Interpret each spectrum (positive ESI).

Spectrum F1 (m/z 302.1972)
238.1794		100 C14H24NO2+ (CH2O2 + H2O lost)
266.1744		48 C15H24NO3+ (2 H2O lost)
220.1691		32 C14H22NO+ (CH6O4 lost)
210.1845		28 C13H24NO+ (C2H4O4 lost)
95.0860		14 C7H11+
212.1996		13 C13H26NO+ (C2H2O4 lost)
248.1634		11 C15H22NO2+ (3 H2O lost)
106.0502		10 C3H8NO3+
161.1322		10 C12H17+
81.0705		8 C6H9+
Assignment: Likely formula C15H27NO5 ([M+H]+, ion C15H28NO5+). RT = 36.6 min

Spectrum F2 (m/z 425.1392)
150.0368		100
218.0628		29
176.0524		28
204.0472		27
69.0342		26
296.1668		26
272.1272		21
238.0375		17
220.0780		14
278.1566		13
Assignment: Unknown. RT = 36.8 min

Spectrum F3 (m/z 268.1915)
233.1527		100 C15H21O2+ (H2O + NH3 lost)
250.1799		76 C15H24NO2+ (H2O lost)
173.1320		62 C13H17+ (C2H9NO3 lost)
215.1423		62 C15H19O+ (2 H2O + NH3 lost)
187.1475		28 C14H19+ (CH7NO3 lost)
232.1694		24 C15H22NO+ (2 H2O lost)
110.0602		23 C6H8NO+
138.0909		22 C8H12NO+
251.1635		22 C15H23O3+ (NH3 lost)
191.1426		21 C13H19O+ (C2H7NO2 lost)
Assignment: The ion is C15H26NO3+. RT = 37.1 min

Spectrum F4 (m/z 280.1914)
238.1796		100 C14H24NO2+ (C2H2O lost)
262.1796		31 C16H24NO2+ (H2O lost)
280.1901		26 C16H26NO3+ precursor
210.1845		12 C13H24NO+ (C3H2O2 lost)
220.1687		7 C14H22NO+ (C2H4O2 lost)
178.0854		6 C10H12NO2+
238.2039		5
145.1009		4
203.1422		3
164.0707		3
Assignment: Likely formula C16H25NO3 ([M+H]+, ion C16H26NO3+). RT = 37.6 min

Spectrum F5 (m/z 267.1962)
249.1842		100 C16H25O2+ (H2O lost)
231.1739		31 C16H23O+ (2 H2O lost)
191.1430		23
95.0859		19 C7H11+
213.1629		18 C16H21+ (3 H2O lost)
131.0853		17 C10H11+
133.1008		16 C10H13+
189.1631		15 C14H21+ (C2H6O3 lost)
203.1786		15 C15H23+ (CH2O2 + H2O lost)
121.1011		14 C9H13+
Assignment: Level 3: related to the [M+H-H2O]+ ion of 12,15-dihydroxy-7-methyl-8-oxabicyclo[11.3.0]hexadeca-2,10-dien-9-one, CC1CCCC=CC2CC(O)CC2C(O)C=CC(=O)O1, with +H4 (+4.0313 Da). (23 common, 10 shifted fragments) Ion formula C16H27O3+. Treat the relationship as a lead only. RT = 37.6 min

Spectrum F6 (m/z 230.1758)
212.1638		100 C12H22NO2+ (H2O lost)
166.1586		31 C11H20N+ (CH2O2 + H2O lost)
149.1322		30 C11H17+ (CH7NO3 lost)
184.1689		13 C11H22NO+ (CH2O2 lost)
167.1427		13 C11H19O+ (CH5NO2 lost)
83.0860		13 C6H11+
69.0706		8 C5H9+
81.0704		7 C6H9+
159.1164		5 C12H15+ (H9NO3 lost)
93.0703		4 C7H9+
Assignment: Likely formula C12H23NO3 ([M+H]+, ion C12H24NO3+). Likely class: Fatty Acyls. RT = 37.7 min.
Ranked candidates for C12H23NO3 [M+H]+: 0.21 12-amino-12-oxododecanoic acid, NC(=O)CCCCCCCCCCC(=O)O (in silico); 0.79 other

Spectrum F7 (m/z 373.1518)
355.1389		100 C18H19N4O4+ (H2O lost)
198.0656		33 C11H8N3O+
327.1441		14 C17H19N4O3+ (CH2O2 lost)
260.0659		10 C12H10N3O4+
232.0712		10 C11H10N3O3+
213.0526		5
309.1335		4
Assignment: Likely formula C18H20N4O5 ([M+H]+, ion C18H21N4O5+). Likely class: Carboxylic acids and derivatives. RT = 37.9 min

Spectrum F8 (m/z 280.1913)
280.1899		100 C16H26NO3+ precursor
262.1794		79 C16H24NO2+ (H2O lost)
238.1793		38 C14H24NO2+ (C2H2O lost)
210.1851		8 C13H24NO+ (C3H2O2 lost)
234.1850		7 C15H24NO+ (CH2O2 lost)
221.1534		6 C14H21O2+ (C2H5NO lost)
206.1168		6 C12H16NO2+ (C4H10O lost)
134.8776		4
150.0548		4 C8H8NO2+
71.0310		4
Assignment: Likely formula C16H25NO3 ([M+H]+, ion C16H26NO3+). RT = 38.0 min

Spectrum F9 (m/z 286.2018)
137.0594		100 C8H9O2+
136.0753		80 C8H10NO+
268.1902		22 C15H26NO3+ (H2O lost)
95.0855		21 C7H11+
81.0705		20 C6H9+
250.1796		18 C15H24NO2+ (2 H2O lost)
205.1580		17 C14H21O+ (CH7NO3 lost)
109.0649		16 C7H9O+
232.1688		15 C15H22NO+ (3 H2O lost)
135.0804		12 C9H11O+
Assignment: The ion is C15H28NO4+. RT = 38.0 min

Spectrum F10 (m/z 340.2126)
294.2052		100 C17H28NO3+ (CH2O2 lost)
340.2106		55 C18H30NO5+ precursor
276.1951		52 C17H26NO2+ (CH2O2 + H2O lost)
322.1996		16 C18H28NO4+ (H2O lost)
304.1897		8 C18H26NO3+ (2 H2O lost)
258.1838		4 C17H24NO+ (CH6O4 lost)
110.0974		4
162.0912		3
Assignment: Likely formula C18H29NO5 ([M+H]+, ion C18H30NO5+). RT = 38.3 min

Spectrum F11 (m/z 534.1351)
371.1023		100
405.0898		27 C17H22N2NaO4S2+
534.1315		26 C22H29N3NaO7S2+ precursor
446.1166		21
184.0033		20
186.0191		15
373.1183		11
152.0315		10
283.0865		9
303.0760		5
Assignment: Likely formula C22H29N3O7S2 ([M+Na]+, ion C22H29N3NaO7S2+). Likely class: Carboxylic acids and derivatives. RT = 38.5 min

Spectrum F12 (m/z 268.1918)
136.0753		100 C8H10NO+
250.1790		91 C15H24NO2+ (H2O lost)
233.1526		28 C15H21O2+ (H2O + NH3 lost)
232.1689		21 C15H22NO+ (2 H2O lost)
268.1898		19 C15H26NO3+ precursor
222.1851		19 C14H24NO+ (CH2O2 lost)
251.1637		19 C15H23O3+ (NH3 lost)
153.1265		19 C10H17O+
71.0498		16 C4H7O+
138.0912		15 C8H12NO+
Assignment: The ion is C15H26NO3+. RT = 38.8 min

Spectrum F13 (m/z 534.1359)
371.1022		100
405.0904		30 C17H22N2NaO4S2+
534.1331		27 C22H29N3NaO7S2+ precursor
446.1166		20
184.0034		20
186.0190		17
373.1171		13
152.0314		10
283.0861		7
317.0736		4
Assignment: Likely formula C22H29N3O7S2 ([M+Na]+, ion C22H29N3NaO7S2+). Likely class: Carboxylic acids and derivatives. RT = 38.9 min

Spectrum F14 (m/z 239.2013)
203.1790		100 C15H23+ (2 H2O lost)
95.0858		36 C7H11+
147.1164		26
107.0857		22 C8H11+
109.1014		21 C8H13+
81.0703		18 C6H9+
161.1326		18 C12H17+ (C3H10O2 lost)
133.1008		15
119.0854		15 C9H11+
105.0700		13 C8H9+
Assignment: Likely formula C15H26O2 ([M+H]+, ion C15H27O2+). RT = 39.2 min

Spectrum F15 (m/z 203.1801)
203.1788		100 C15H23+ precursor
147.1166		35 C11H15+ (C4H8 lost)
95.0857		29 C7H11+
81.0704		19 C6H9+
109.1011		18 C8H13+ (C7H10 lost)
119.0854		17 C9H11+ (C6H12 lost)
107.0856		16 C8H11+ (C7H12 lost)
161.1321		15 C12H17+ (C3H6 lost)
133.1008		14 C10H13+ (C5H10 lost)
105.0699		13 C8H9+ (C7H14 lost)
Assignment: The ion is C15H23+. RT = 39.4 min

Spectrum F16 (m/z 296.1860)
250.1794		100 C15H24NO2+ (CH2O2 lost)
250.1540		90
278.1741		59 C16H24NO3+ (H2O lost)
165.0652		17
232.1688		12 C15H22NO+ (CH2O2 + H2O lost)
296.1880		11 C16H26NO4+ precursor
96.0448		8 C5H6NO+
161.8011		7
278.2054		7
185.1731		7
Assignment: Likely formula C16H25NO4 ([M+H]+, ion C16H26NO4+). RT = 40.0 min

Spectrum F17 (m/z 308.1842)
308.1824		100 C15H27NNaO4+ precursor
290.1725		34 C15H25NNaO3+ (H2O lost)
262.1772		14 C14H25NNaO2+ (CH2O2 lost)
145.0303		6
142.9487		6
108.0736		6
50.9104		5
50.9735		5
Assignment: The ion is C15H27NNaO4+. Another ion of the same compound would help confirm this. RT = 40.4 min

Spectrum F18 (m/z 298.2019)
175.1476		100 C13H19+
220.1688		51 C14H22NO+ (C2H6O3 lost)
221.1533		41 C14H21O2+ (C2H7NO2 lost)
121.1011		40 C9H13+
203.1426		34 C14H19O+ (C2H9NO3 lost)
60.0452		25 C2H6NO+
193.1582		23 C13H21O+
95.0862		20 C7H11+
177.1633		18 C13H21+
192.1743		17 C13H22N+
Assignment: Likely formula C16H27NO4 ([M+H]+, ion C16H28NO4+). RT = 40.8 min

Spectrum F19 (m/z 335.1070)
69.0342		100 C4H5O+
150.0368		60 C8H8NS+
204.0473		47 C11H10NOS+
218.0627		12 C12H12NOS+
176.0523		11 C10H10NS+
203.0628		11 C11H11N2S+
221.0736		8 C11H13N2OS+
152.0524		8 C8H10NS+
220.0782		7 C12H14NOS+
188.1068		7 C12H14NO+
Assignment: The ion is C16H19N2O4S+. RT = 40.9 min

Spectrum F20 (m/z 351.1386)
120.0807		100 C8H10N+
69.0342		92 C4H5O+
188.1063		51 C12H14NO+
237.1053		14 C12H17N2OS+
152.0525		14 C8H10NS+
146.0957		9 C10H12N+
178.0676		6 C10H12NS+
86.0603		5 C4H8NO+
265.1008		5 C13H17N2O2S+ (C4H6O2 lost)
263.1205		5 C14H19N2OS+ (C3H4O3 lost)
Assignment: Likely formula C17H22N2O4S ([M+H]+, ion C17H23N2O4S+). Likely class: Carboxylic acids and derivatives. RT = 41.2 min

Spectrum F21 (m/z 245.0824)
199.0749		100 C13H11O2+ (CH2O2 lost)
227.0705		39 C14H11O3+ (H2O lost)
181.0644		23 C13H9O+ (CH2O2 + H2O lost)
185.0593		23 C12H9O2+ (C2H4O2 lost)
245.0791		13 C14H13O4+ precursor
171.0811		8 C12H11O+ (C2H2O3 lost)
210.0477		7
198.1236		6
183.2143		6
52.9702		5
Assignment: The ion is C14H13O4+. RT = 41.6 min

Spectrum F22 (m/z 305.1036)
199.0749		100 C13H11O2+
227.0695		83 C14H11O3+ (C2H6O3 lost)
245.0802		16 C14H13O4+ (C2H4O2 lost)
185.0591		16 C12H9O2+
181.0640		11 C13H9O+
171.0807		5 C12H11O+
Assignment: Likely formula C16H16O6 ([M+H]+, ion C16H17O6+). RT = 41.6 min

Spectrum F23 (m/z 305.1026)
199.0749		100 C13H11O2+
227.0695		83 C14H11O3+ (C2H6O3 lost)
245.0799		19 C14H13O4+ (C2H4O2 lost)
185.0592		15 C12H9O2+
181.0643		9 C13H9O+
171.0798		5 C12H11O+
106.0501		4
209.0599		4
Assignment: Likely formula C16H16O6 ([M+H]+, ion C16H17O6+). RT = 42.2 min

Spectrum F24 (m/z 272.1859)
198.1849		100 C12H24NO+ (C2H2O3 lost)
95.0861		22 C7H11+
151.1476		11 C11H19+
226.1800		8 C13H24NO2+ (CH2O2 lost)
71.0499		7 C4H7O+
109.1012		6 C8H13+
81.0706		6 C6H9+
83.0859		5 C6H11+
161.1326		5 C12H17+
94.9740		5
Assignment: Likely formula C14H25NO4 ([M+H]+, ion C14H26NO4+). Likely class: Carboxylic acids and derivatives. RT = 42.3 min.
Ranked candidates for C14H25NO4 [M+H]+: 0.16 CCCCCCCCCCC(=O)C(=O)NCC(=O)O (in silico); 0.84 other

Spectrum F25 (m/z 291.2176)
57.0344		100 C3H5O+
59.0500		21 C3H7O+
99.0807		13 C6H11O+
157.1217		8 C9H17O2+
194.0470		7
81.0702		7 C6H9+
250.2868		6
101.0959		6 C6H13O+
217.8285		5
152.8864		5
Assignment: Likely formula C15H30O5 ([M+H]+, ion C15H31O5+). RT = 42.4 min.
Ranked candidates for C15H30O5 [M+H]+: 0.40 C=CCOCC(C)OCC(C)OCC(C)OCC(C)O; 0.18 2-[2-[2-(2-prop-2-enoxypropoxy)propoxy]propoxy]propan-1-ol, C=CCOC(C)COC(C)COC(C)COC(C)CO; 0.42 other

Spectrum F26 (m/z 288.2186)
182.1901		100 C12H24N+
224.2003		46 C14H26NO+ (CH2O2 + H2O lost)
228.1949		34 C13H26NO2+ (C2H4O2 lost)
95.0859		11 C7H11+
109.1014		9 C8H13+
60.0452		7 C2H6NO+
165.1623		7 C12H21+
91.8850		7
242.1270		6
80.0516		5
Assignment: The ion is C15H30NO4+. Likely class: Carboxylic acids and derivatives. RT = 42.7 min

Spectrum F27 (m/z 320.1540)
118.0321		100 C4H8NOS+
69.0706		88 C5H9+
214.1256		77 C11H20NOS+
76.0221		67 C2H6NS+
146.0269		59 C5H8NO2S+
139.1117		49 C9H15O+
111.1168		32 C8H15+
130.0498		28 C5H8NO3+
121.1011		21 C9H13+
84.0452		17 C4H6NO+
Assignment: Likely formula C14H25NO5S ([M+H]+, ion C14H26NO5S+). Likely class: Carboxylic acids and derivatives. RT = 43.2 min.
Ranked candidates for C14H25NO5S [M+H]+: 0.15 CCCCCC1OC(O)CC1SCC(NC(C)=O)C(=O)O; 0.04 CCCCCC(O)C(CC=O)SCC(NC(C)=O)C(=O)O; 0.04 CCCCCCC(CC(=O)O)SCC(NC(C)=O)C(=O)O (in silico); 0.77 other

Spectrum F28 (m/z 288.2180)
182.1899		100 C12H24N+
228.1953		55 C13H26NO2+ (C2H4O2 lost)
224.2005		48 C14H26NO+ (CH2O2 + H2O lost)
109.1015		21 C8H13+
95.0857		16 C7H11+
165.1637		8 C12H21+
60.0452		5 C2H6NO+
81.0704		5 C6H9+
67.0550		5 C5H7+
205.8009		4
Assignment: The ion is C15H30NO4+. Likely class: Carboxylic acids and derivatives. RT = 43.5 min

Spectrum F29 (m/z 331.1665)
271.1434		100 C16H19N2O2+ (C2H4O2 lost)
225.1381		48 C15H17N2+
243.1484		29 C15H19N2O+ (C3H4O3 lost)
226.1219		21 C15H16NO+
162.1270		17 C11H16N+
157.0753		15 C10H9N2+
175.0863		15 C10H11N2O+
200.1065		15 C13H14NO+
128.0338		15 C5H6NO3+
69.0706		14 C5H9+
Assignment: Likely formula C18H22N2O4 ([M+H]+, ion C18H23N2O4+). RT = 43.6 min

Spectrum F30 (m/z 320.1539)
118.0322		100 C4H8NOS+
69.0706		76 C5H9+
76.0222		66 C2H6NS+
146.0266		58 C5H8NO2S+
214.1255		58 C11H20NOS+
111.1170		42 C8H15+
139.1117		37 C9H15O+
232.1359		16 C11H22NO2S+ (C3H4O3 lost)
130.0497		15 C5H8NO3+
95.0859		14 C7H11+
Assignment: Likely formula C14H25NO5S ([M+H]+, ion C14H26NO5S+). Likely class: Carboxylic acids and derivatives. RT = 43.8 min.
Ranked candidates for C14H25NO5S [M+H]+: 0.15 CCCCCC1OC(O)CC1SCC(NC(C)=O)C(=O)O; 0.04 CCCCCC(O)C(CC=O)SCC(NC(C)=O)C(=O)O; 0.04 CCCCCCC(CC(=O)O)SCC(NC(C)=O)C(=O)O (in silico); 0.77 other

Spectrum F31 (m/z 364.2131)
318.2053		100 C19H28NO3+ (CH2O2 lost)
290.2104		70 C18H28NO2+ (C2H2O3 lost)
346.2003		39 C20H28NO4+ (H2O lost)
364.2107		24 C20H30NO5+ precursor
300.1942		19 C19H26NO2+ (CH2O2 + H2O lost)
272.1995		12 C18H26NO+ (C2H4O4 lost)
328.1886		10 C20H26NO3+ (2 H2O lost)
274.2163		4
Assignment: Likely formula C20H29NO5 ([M+H]+, ion C20H30NO5+). RT = 43.8 min.
Ranked candidates for C20H29NO5 [M+H]+: 0.16 CCCCCCCCCCCC1=C(O)C(=O)C2=C(NC(C(=O)O)C2)C1=O (in silico); 0.84 other

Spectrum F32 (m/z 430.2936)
159.0761		100 C6H11N2O3+
113.0711		56 C5H9N2O+
237.1847		40 C15H25O2+
70.0657		38 C4H8N+
115.0864		36 C5H11N2O+
219.1741		20 C15H23O+
209.1897		18 C14H25O+
395.2532		17 C21H35N2O5+ (H2O + NH3 lost)
181.1582		12 C12H21O+
121.1007		12 C9H13+
Assignment: Formula only (level 4): C21H39N3O6, [M+H]+. RT = 44.0 min

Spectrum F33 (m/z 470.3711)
59.0501		100 C3H7O+
117.0913		41 C6H13O2+
175.1320		9 C9H19O3+
57.0344		7 C3H5O+
204.9831		6
362.2355		6
120.1279		6
305.2031		5
83.9253		5
55.9505		4
Assignment: Likely formula C23H48O8 ([M+NH4]+, ion C23H52NO8+). Likely class: Organooxygen compounds. RT = 44.2 min.
Ranked candidates for C23H48O8 [M+NH4]+: 0.19 CCOCC(C)OCC(C)OCC(C)OCC(C)OCC(C)OCC(C)OCC(C)O; 0.18 CCOC(C)COC(C)COC(C)COC(C)COC(C)COC(C)COC(C)CO; 0.63 other

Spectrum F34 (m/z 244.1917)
226.1798		100 C13H24NO2+ (H2O lost)
180.1743		35 C12H22N+ (CH2O2 + H2O lost)
163.1478		25 C12H19+ (CH7NO3 lost)
181.1581		13 C12H21O+ (CH5NO2 lost)
95.0859		13 C7H11+
81.0705		13 C6H9+
107.0856		11 C8H11+
67.0551		8 C5H7+
83.0860		8 C6H11+
198.1842		8 C12H24NO+ (CH2O2 lost)
Assignment: The ion is C13H26NO3+. Likely class: Fatty Acyls. RT = 44.6 min

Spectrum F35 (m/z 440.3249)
59.0500		100 C3H7O+
115.0753		47 C6H11O2+
117.0911		35 C6H13O2+
57.0343		11 C3H5O+
97.0653		11 C6H9O+
175.1325		7 C9H19O3+
180.1846		5
165.8210		4
120.8922		4
61.0737		4
Assignment: Likely formula C21H42O8 ([M+NH4]+, ion C21H46NO8+). Likely class: Organooxygen compounds. RT = 44.8 min.
Ranked candidates for C21H42O8 [M+NH4]+: 0.10 CC(O)COC(C)COC(C)COC(C)COC(C)COC(C)COCC1CO1 (in silico); 0.03 CC(=O)COC(C)COC(C)COC(C)COC(C)COC(C)COC(C)CO (in silico); 0.87 other

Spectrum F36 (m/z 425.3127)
59.0500		100 C3H7O+
117.0910		21 C6H13O2+
57.0343		11 C3H5O+
278.1573		7
296.1667		5
132.0111		4
Assignment: Level 2: PPG (7) | C21H44O8 | [M+H]+ | C(C)(COC(C)COC(C)COC(C)COC(C)COC(C)CO)OCC(C)O. Belongs to Organic oxygen compounds / Organooxygen compounds. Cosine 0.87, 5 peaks. RT = 44.9 min

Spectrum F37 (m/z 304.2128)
106.0500		100 C3H8NO3+
286.2006		19 C15H28NO4+ (H2O lost)
163.1480		13 C12H19+
60.0453		10 C2H6NO+
81.0704		6 C6H9+
121.1012		5 C9H13+
97.1014		5 C7H13+
240.1950		4 C14H26NO2+ (CH2O2 + H2O lost)
107.0856		4 C8H11+
181.1579		4
Assignment: Likely formula C15H29NO5 ([M+H]+, ion C15H30NO5+). RT = 45.1 min

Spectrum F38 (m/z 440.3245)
59.0500		100 C3H7O+
115.0753		99 C6H11O2+
117.0911		29 C6H13O2+
57.0344		16 C3H5O+
97.0650		12 C6H9O+
91.8786		6
144.1097		6
211.1662		5
166.1035		5
96.9621		5
Assignment: Likely formula C21H42O8 ([M+NH4]+, ion C21H46NO8+). Likely class: Organooxygen compounds. RT = 45.2 min.
Ranked candidates for C21H42O8 [M+NH4]+: 0.10 CC(O)COC(C)COC(C)COC(C)COC(C)COC(C)COCC1CO1 (in silico); 0.03 CC(=O)COC(C)COC(C)COC(C)COC(C)COC(C)COC(C)CO (in silico); 0.87 other

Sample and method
Organism or sample type: Streptomyces coelicolor
MS platform: Diones UltiMate 3000
Preparation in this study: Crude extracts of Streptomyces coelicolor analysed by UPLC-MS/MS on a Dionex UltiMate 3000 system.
Data set: Streptomyces data August 2019
